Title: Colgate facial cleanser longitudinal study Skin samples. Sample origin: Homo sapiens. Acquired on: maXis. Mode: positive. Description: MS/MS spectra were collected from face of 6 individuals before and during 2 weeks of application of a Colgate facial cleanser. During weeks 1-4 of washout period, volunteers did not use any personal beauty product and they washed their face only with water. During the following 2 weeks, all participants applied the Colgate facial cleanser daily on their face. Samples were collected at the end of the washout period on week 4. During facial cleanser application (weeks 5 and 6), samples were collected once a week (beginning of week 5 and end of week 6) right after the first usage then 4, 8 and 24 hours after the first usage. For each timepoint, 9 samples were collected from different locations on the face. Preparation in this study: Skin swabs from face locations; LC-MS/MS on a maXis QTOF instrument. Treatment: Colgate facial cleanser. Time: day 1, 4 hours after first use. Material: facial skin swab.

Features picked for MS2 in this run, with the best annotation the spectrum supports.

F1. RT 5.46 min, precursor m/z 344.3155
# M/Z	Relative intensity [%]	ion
344.3157	33	precursor
342.2436	3
342.0887	6
327.3040	8
326.3050	33	C20H40NO2+ (H2O lost)
310.3032	3
310.2817	3
309.2990	14
308.2941	100	C20H38NO+ (2 H2O lost)
306.2786	9
297.2522	4
292.2692	3
291.2697	4	C20H35O+ (2 H2O + NH3 lost)
290.2822	7	C20H36N+ (3 H2O lost)
288.2661	9
285.0256	5
284.0302	11
283.0253	22
279.2870	8
278.2826	18	C19H36N+ (CH6O3 lost)
267.0201	4
255.2254	3
254.2071	4
239.0009	7
225.2194	7	C15H29O+ (C5H13NO2 lost)
164.9611	3
163.0743	6
150.0609	9
149.0597	25
123.1171	3
118.0511	3
109.1002	5	C8H13+
106.0371	5
105.0338	35
93.0568	3
83.0851	4
ID: Composition C20H42NO3+; not identified further.

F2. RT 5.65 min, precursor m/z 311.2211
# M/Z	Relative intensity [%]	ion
309.1653	5
294.2103	17
293.2116	100	C18H29O3+ (H2O lost)
282.2670	4
279.2399	5
277.2173	10
275.1991	7	C18H27O2+ (2 H2O lost)
271.2829	4
268.2715	7
266.2236	3
265.2198	7
259.2057	5
243.1296	5
239.1759	4
225.1503	6
222.0843	4
221.0820	5
217.1398	7
193.1885	4
193.1185	6
189.1118	11	C9H17O4+ (C9H14 lost)
185.1637	10
171.1097	6
170.2059	6
159.1162	5	C12H15+ (C6H16O4 lost)
141.1237	6
139.1049	5
133.0983	4
125.1329	5	C9H17+ (C9H14O4 lost)
125.0977	6
119.0855	6	C9H11+ (C9H20O4 lost)
109.1002	6	C8H13+
107.0819	6
99.0776	15
95.0846	6	C7H11+
ID: Likely formula C18H30O4 ([M+H]+, ion C18H31O4+).

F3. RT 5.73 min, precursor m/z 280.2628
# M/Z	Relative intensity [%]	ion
280.2620	100	precursor
264.2406	7
263.2369	70	C18H31O+ (NH3 lost)
263.1974	3
262.2460	2
246.2286	8
245.2246	23	C18H29+ (H2O + NH3 lost)
223.1744	3
212.2020	3	C13H26NO+ (C5H8 lost)
198.1872	3
195.1368	2
189.1688	2
187.1067	2
179.1845	3
179.1089	2
167.1111	2
165.1590	3
161.1317	4
147.1135	3
141.1275	2
138.1337	3
137.1286	2
135.1167	4	C10H15+ (C8H19NO lost)
128.1085	6
127.1091	4
126.0944	2
121.1018	6	C9H13+ (C9H21NO lost)
119.0845	2
114.0861	3
113.0976	2
111.1126	2
109.0998	12	C8H13+ (C10H21NO lost)
97.1001	5	C7H13+ (C11H21NO lost)
95.0848	13	C7H11+ (C11H23NO lost)
94.0734	2
83.0890	2
ID: Composition C18H34NO+; not identified further.

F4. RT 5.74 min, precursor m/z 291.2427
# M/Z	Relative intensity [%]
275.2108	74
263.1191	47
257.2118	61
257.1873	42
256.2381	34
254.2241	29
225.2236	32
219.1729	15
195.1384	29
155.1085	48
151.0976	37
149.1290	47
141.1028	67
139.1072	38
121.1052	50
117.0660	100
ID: No confident match or formula.

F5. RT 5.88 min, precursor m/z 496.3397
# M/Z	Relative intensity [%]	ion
496.3410	100	precursor
494.3151	5
494.2823	5
480.3494	4
479.3381	3
478.3751	3
477.3549	3
431.2456	3
421.3025	3
411.1638	3
401.3541	2
375.2482	4
341.2581	2
327.0225	3
313.2675	7
299.2010	2
291.1982	2
290.2107	3
279.0440	3
265.1073	2
261.1494	3	C16H21O3+
251.1558	3
235.1781	3
235.1271	3
233.1553	3
231.1420	4
211.1913	3
185.0762	10
184.0725	72	C5H15NO4P+
183.1034	2
177.0849	3
165.1244	5
140.1386	4
139.1100	3
139.0392	4	C7H7O3+
104.1073	14	C5H14NO+
ID: [M+H]+ of LPC 16:0, C24H50NO7P (rule-based lipid annotation). Branching and the place of the chain on the backbone are not determined.

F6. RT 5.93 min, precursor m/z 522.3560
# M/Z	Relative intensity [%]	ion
522.3608	59
520.3433	7
519.3287	6
519.2861	4
505.3589	5
503.3473	3
463.3217	3
441.3237	3
405.1931	3
351.2305	3
339.2826	6
320.9138	3
310.1831	3
277.1842	3
277.1315	3
268.1340	4
267.1610	3
261.2287	5
209.1554	4
206.1322	4
195.1314	3
189.1682	3
185.0753	11
184.0737	100	C5H15NO4P+
167.1320	3
162.1394	4
157.1109	5
143.1172	5
141.1633	4	C10H21+
125.0960	3
111.0801	3
106.0494	5	C3H8NO3+
105.0679	3
104.1067	4
101.0592	5	C5H9O2+
95.0838	4
ID: Fragments are those of a lysophosphatidylcholine. Mass fits LPC 18:1, C26H52NO7P, as [M+H]+.

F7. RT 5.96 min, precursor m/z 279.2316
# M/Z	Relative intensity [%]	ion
279.2306	100	precursor
262.2220	1
261.2206	8	C18H29O+ (H2O lost)
244.2156	1
243.2110	3	C18H27+ (2 H2O lost)
237.1829	2	C15H25O2+ (C3H6 lost)
223.1686	5	C14H23O2+ (C4H8 lost)
219.2083	2
210.1557	1
209.1562	5
205.1539	2
195.1370	7	C12H19O2+ (C6H12 lost)
191.1441	2	C13H19O+ (C5H12O lost)
187.1475	2
181.1193	3
177.1611	1
177.1252	2
173.1288	3
165.1621	1
165.1282	1	C11H17O+ (C7H14O lost)
163.1462	1
163.1090	1
151.1466	3	C11H19+ (C7H12O2 lost)
149.1334	3	C11H17+ (C7H14O2 lost)
147.1159	1	C11H15+ (C7H16O2 lost)
138.1346	1
137.1316	6	C10H17+ (C8H14O2 lost)
131.0856	1	C10H11+ (C8H20O2 lost)
123.1165	10	C9H15+ (C9H16O2 lost)
121.1012	2	C9H13+ (C9H18O2 lost)
109.1015	4	C8H13+ (C10H18O2 lost)
107.0835	1
96.0875	1
95.0848	18	C7H11+ (C11H20O2 lost)
93.0700	1	C7H9+ (C11H22O2 lost)
81.0694	5	C6H9+ (C12H22O2 lost)
ID: Composition C18H31O2+; not identified further. Likely class: Fatty Acyls.

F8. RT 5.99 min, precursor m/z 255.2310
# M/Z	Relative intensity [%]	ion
255.2323	47	precursor
238.2227	8
237.2222	100	C16H29O+ (H2O lost)
220.2140	13
219.2108	44	C16H27+ (2 H2O lost)
213.1772	6
211.2028	6
199.1673	7	C12H23O2+ (C4H8 lost)
185.1569	12
181.1595	19	C12H21O+ (C4H10O lost)
179.1790	6	C13H23+ (C3H8O2 lost)
177.1630	11	C13H21+ (C3H10O2 lost)
171.1586	6
167.1405	7
163.1440	9
157.1262	8
153.1218	8
149.1276	10
139.1104	18	C9H15O+ (C7H16O lost)
135.1156	17	C10H15+ (C6H16O2 lost)
129.0917	12	C7H13O2+ (C9H18 lost)
127.1479	6	C9H19+ (C7H12O2 lost)
127.1197	6
123.1152	16
117.0889	7
115.0787	13
112.1179	7
111.1168	7	C8H15+ (C8H16O2 lost)
111.0844	13
109.0971	6
107.0839	6
99.1224	8
97.0634	6	C6H9O+ (C10H22O lost)
95.0875	10
93.0708	7	C7H9+ (C9H22O2 lost)
85.0672	8
ID: Composition C16H31O2+; not identified further.

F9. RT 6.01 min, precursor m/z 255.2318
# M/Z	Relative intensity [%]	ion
255.2307	100	precursor
238.2225	19
237.2199	91	C16H29O+ (H2O lost)
234.1468	7
220.2146	31
219.2118	77	C16H27+ (2 H2O lost)
213.1865	7
199.1671	31
186.1604	7
181.1594	10	C12H21O+ (C4H10O lost)
177.1621	9	C13H21+ (C3H10O2 lost)
171.1333	9
168.1495	10
163.1479	26
157.1554	7
157.1229	26	C9H17O2+ (C7H14 lost)
153.1637	10	C11H21+ (C5H10O2 lost)
153.1279	27	C10H17O+ (C6H14O lost)
149.1281	10
143.1065	10	C8H15O2+ (C8H16 lost)
139.1137	13
137.1312	7	C10H17+ (C6H14O2 lost)
135.1150	29
127.1122	9	C8H15O+ (C8H16O lost)
125.0952	17	C8H13O+ (C8H18O lost)
121.1012	11	C9H13+ (C7H18O2 lost)
115.0762	21	C6H11O2+ (C10H20 lost)
112.0840	9
107.0878	10
98.1102	11
98.0780	7
97.1013	19	C7H13+ (C9H18O2 lost)
97.0633	18	C6H9O+ (C10H22O lost)
95.0830	7
93.0695	9	C7H9+ (C9H22O2 lost)
85.0986	17
ID: Composition C16H31O2+; not identified further.
Ranked candidates for C16H30O2 [M+H]+: 5-hexadecanolide, CCCCCCCCCCCC1CCCC(=O)O1: 0.14; not listed: 0.86

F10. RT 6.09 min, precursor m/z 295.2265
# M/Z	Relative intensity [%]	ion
295.2275	75	precursor
293.2061	13
281.1370	5
279.2288	14
278.2177	8
277.2174	100	C18H29O2+ (H2O lost)
275.1962	3
261.2191	5
256.2720	6
255.1332	5
249.2266	6
243.2049	6
237.2230	10
231.2052	4
222.1269	4
191.1416	4
185.1275	10
181.1241	9
180.1586	6
180.1402	6
179.1416	31	C12H19O+ (C6H12O2 lost)
171.1143	6
163.1463	5
151.1111	4
135.1129	3
131.0850	5	C10H11+ (C8H20O3 lost)
127.1100	4
123.1183	8
121.1054	5
109.1004	10	C8H13+ (C10H18O3 lost)
107.0880	5
105.0705	9	C8H9+ (C10H22O3 lost)
99.0813	10	C6H11O+ (C12H20O2 lost)
95.0854	5	C7H11+
91.0489	4
83.0877	8
ID: Composition C18H31O3+; not identified further. Likely class: Fatty Acyls.

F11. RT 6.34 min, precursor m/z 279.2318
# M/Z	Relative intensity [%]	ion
279.2312	100	precursor
263.2351	4
262.2250	10
261.2211	29	C18H29O+ (H2O lost)
244.2134	3
243.2082	10
220.2114	4
219.2088	19	C16H27+ (C2H4O2 lost)
205.0876	7
195.1336	6
191.1454	2
181.1222	12	C11H17O2+ (C7H14 lost)
177.1608	5
173.1277	3
167.1060	25	C10H15O2+ (C8H16 lost)
163.1090	5
159.1196	3
153.0907	16	C9H13O2+ (C9H18 lost)
151.1075	3
150.0262	3
149.0955	10	C10H13O+ (C8H18O lost)
149.0231	21
137.1283	3
137.0925	2
136.0821	2
135.0797	4	C9H11O+ (C9H20O lost)
131.0874	2
121.0980	5
121.0663	3
109.1007	6	C8H13+ (C10H18O2 lost)
107.0862	13	C8H11+ (C10H20O2 lost)
99.0811	2	C6H11O+ (C12H20O lost)
97.0999	7	C7H13+ (C11H18O2 lost)
95.0850	10	C7H11+ (C11H20O2 lost)
93.0691	9	C7H9+ (C11H22O2 lost)
91.0526	5
ID: Composition C18H31O2+; not identified further. Likely class: Fatty Acyls.

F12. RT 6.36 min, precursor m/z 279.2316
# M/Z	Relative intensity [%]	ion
279.2316	100	precursor
262.2245	7
261.2230	17	C18H29O+ (H2O lost)
243.2122	17	C18H27+ (2 H2O lost)
219.2100	21	C16H27+ (C2H4O2 lost)
209.1565	5
205.0847	5
191.1448	2
187.1397	2
181.1214	5	C11H17O2+ (C7H14 lost)
179.1405	3
173.1217	2
168.1162	2
167.1076	19	C10H15O2+ (C8H16 lost)
163.1099	6
160.1230	3
159.1148	3
153.0924	11
151.1080	3
150.0289	3
149.0974	8
149.0236	21
147.1181	6
145.0981	2
139.1123	2	C9H15O+ (C9H16O lost)
135.0813	5	C9H11O+ (C9H20O lost)
121.1003	3	C9H13+ (C9H18O2 lost)
117.0917	2	C6H13O2+ (C12H18 lost)
117.0691	4	C9H9+ (C9H22O2 lost)
109.1024	7
107.0843	13	C8H11+ (C10H20O2 lost)
105.0719	2
95.0839	5
93.0697	10	C7H9+ (C11H22O2 lost)
91.0533	4	C7H7+ (C11H24O2 lost)
81.0668	4
ID: Composition C18H31O2+; not identified further. May be an in-source fragment.

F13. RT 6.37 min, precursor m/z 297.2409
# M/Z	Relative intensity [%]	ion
297.2417	66	precursor
295.2294	24
281.2444	14
280.2377	24
279.2292	100	C18H31O2+ (H2O lost)
278.2152	11
277.2585	6
277.2209	10
265.2529	5
263.2417	10
261.2240	19
257.2455	8
257.1410	6
255.2288	10
243.2003	7
218.0993	6
193.1551	5
183.1731	5	C12H23O+ (C6H10O2 lost)
183.1356	6
181.1552	13
177.1623	6	C13H21+ (C5H12O3 lost)
169.1247	6
163.1484	12	C12H19+ (C6H14O3 lost)
161.1267	6
157.0837	6
155.1464	13
151.1132	10
147.1136	8
137.1312	11	C10H17+ (C8H16O3 lost)
133.0948	5
123.1155	8	C9H15+ (C9H18O3 lost)
121.0991	9
111.0800	9	C7H11O+ (C11H22O2 lost)
109.1014	21	C8H13+ (C10H20O3 lost)
97.1007	8	C7H13+
95.0846	27	C7H11+
ID: Composition C18H33O3+; not identified further.

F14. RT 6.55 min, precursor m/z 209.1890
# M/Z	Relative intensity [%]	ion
209.1905	100	precursor
203.0586	5
192.1830	6
191.1797	49	C14H23+ (H2O lost)
153.0872	3
151.0923	5
136.1144	3
135.1171	7	C10H15+ (C4H10O lost)
119.0842	4
111.1159	15	C8H15+ (C6H10O lost)
111.0793	6	C7H11O+ (C7H14 lost)
109.1016	6	C8H13+ (C6H12O lost)
97.9863	1
95.0827	7
93.0685	6	C7H9+ (C7H16O lost)
87.0791	2	C5H11O+ (C9H14 lost)
83.0855	3	C6H11+ (C8H14O lost)
ID: Composition C14H25O+; not identified further.

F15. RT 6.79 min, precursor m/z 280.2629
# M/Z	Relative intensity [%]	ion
280.2636	100	precursor
264.2419	11
263.2357	65	C18H31O+ (NH3 lost)
262.2547	3
246.2271	4
245.2273	33	C18H29+ (H2O + NH3 lost)
235.2037	3
223.2066	3	C15H27O+ (C3H7N lost)
221.2215	5
217.1953	3	C16H25+ (C2H9NO lost)
198.1856	3	C12H24NO+ (C6H10 lost)
189.1644	5
179.1801	10	C13H23+ (C5H11NO lost)
179.1452	3
170.1513	4
165.1635	8	C12H21+ (C6H13NO lost)
163.1441	6
156.1359	4
151.1483	4	C11H19+ (C7H15NO lost)
151.1135	3
149.1291	3
142.1220	4	C8H16NO+ (C10H18 lost)
139.1114	4	C9H15O+ (C9H19N lost)
137.1297	7
135.1172	3	C10H15+ (C8H19NO lost)
128.1077	6	C7H14NO+ (C11H20 lost)
121.1015	4	C9H13+ (C9H21NO lost)
114.0908	3	C6H12NO+ (C12H22 lost)
111.1155	3
111.0809	4	C7H11O+ (C11H23N lost)
107.0867	3
105.0693	3
99.0816	3	C6H11O+ (C12H23N lost)
97.1013	8	C7H13+ (C11H21NO lost)
95.0855	9	C7H11+ (C11H23NO lost)
93.0683	3
ID: Composition C18H34NO+; not identified further.

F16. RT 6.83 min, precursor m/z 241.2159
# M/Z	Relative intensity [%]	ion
241.2159	71	precursor
224.2064	18
223.2060	100	C15H27O+ (H2O lost)
206.2001	17
205.1953	65	C15H25+ (2 H2O lost)
199.1691	7	C12H23O2+ (C3H6 lost)
185.1519	13	C11H21O2+ (C4H8 lost)
172.1446	4
171.1378	11	C10H19O2+ (C5H10 lost)
167.1433	18	C11H19O+ (C4H10O lost)
163.1474	4	C12H19+ (C3H10O2 lost)
157.1617	3
157.1230	7	C9H17O2+ (C6H12 lost)
153.1268	10	C10H17O+ (C5H12O lost)
150.1323	3
149.1290	12
143.1046	12
140.1159	3
139.1111	11	C9H15O+ (C6H14O lost)
135.1162	13
129.0911	10	C7H13O2+ (C8H16 lost)
127.1496	6
125.1302	4
125.0958	6	C8H13O+ (C7H16O lost)
123.1171	9	C9H15+ (C6H14O2 lost)
122.1043	3
121.0997	6	C9H13+ (C6H16O2 lost)
115.0732	11
109.1014	5	C8H13+ (C7H16O2 lost)
107.0842	3
101.0585	5	C5H9O2+ (C10H20 lost)
97.1031	5
97.0646	7	C6H9O+ (C9H20O lost)
95.0857	8	C7H11+ (C8H18O2 lost)
85.1003	9	C6H13+ (C9H16O2 lost)
83.0858	3
ID: Likely formula C15H28O2 ([M+H]+, ion C15H29O2+).

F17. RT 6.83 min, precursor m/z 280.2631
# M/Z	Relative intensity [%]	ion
280.2633	100	precursor
264.2383	11
263.2356	40	C18H31O+ (NH3 lost)
246.2296	8
245.2241	22	C18H29+ (H2O + NH3 lost)
241.2193	12
223.2088	4
210.1878	6
198.1828	6
185.1530	5
182.1561	8
177.1621	4	C13H21+ (C5H13NO lost)
175.1475	3
165.1604	4
165.1248	5
163.1464	4
161.1346	6
157.1193	3
151.1517	4
149.1304	6
147.1192	4
142.1189	5
137.1343	5
137.0966	4	C9H13O+ (C9H21N lost)
135.1166	6	C10H15+ (C8H19NO lost)
133.1011	5	C10H13+ (C8H21NO lost)
124.1217	3
123.1191	8
121.0994	4
119.0844	5	C9H11+ (C9H23NO lost)
110.1043	4
109.1019	6	C8H13+ (C10H21NO lost)
97.1016	11	C7H13+ (C11H21NO lost)
97.0664	4
95.0860	5	C7H11+ (C11H23NO lost)
93.0658	3
ID: Composition C18H34NO+; not identified further.

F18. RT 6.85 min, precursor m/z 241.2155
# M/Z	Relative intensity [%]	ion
241.2152	66	precursor
224.2087	20
223.2048	100	C15H27O+ (H2O lost)
206.1973	9
205.1949	53	C15H25+ (2 H2O lost)
199.1679	5	C12H23O2+ (C3H6 lost)
186.1567	3
185.1521	14	C11H21O2+ (C4H8 lost)
171.1356	14
167.1416	11	C11H19O+ (C4H10O lost)
163.1470	6	C12H19+ (C3H10O2 lost)
157.1605	3
157.1228	10	C9H17O2+ (C6H12 lost)
153.1286	6
149.1336	13
144.1094	3
143.1048	7
139.1422	3
139.1107	13	C9H15O+ (C6H14O lost)
137.1295	3
135.1166	16
129.0907	7	C7H13O2+ (C8H16 lost)
125.0938	9
123.1196	7
115.0742	6	C6H11O2+ (C9H18 lost)
111.1124	3
111.0784	7
109.1040	3
108.0870	2
107.0860	4	C8H11+ (C7H18O2 lost)
101.0595	3
97.1006	6	C7H13+ (C8H16O2 lost)
97.0650	7	C6H9O+ (C9H20O lost)
95.0823	5
85.0985	3
83.0836	5
ID: Likely formula C15H28O2 ([M+H]+, ion C15H29O2+).
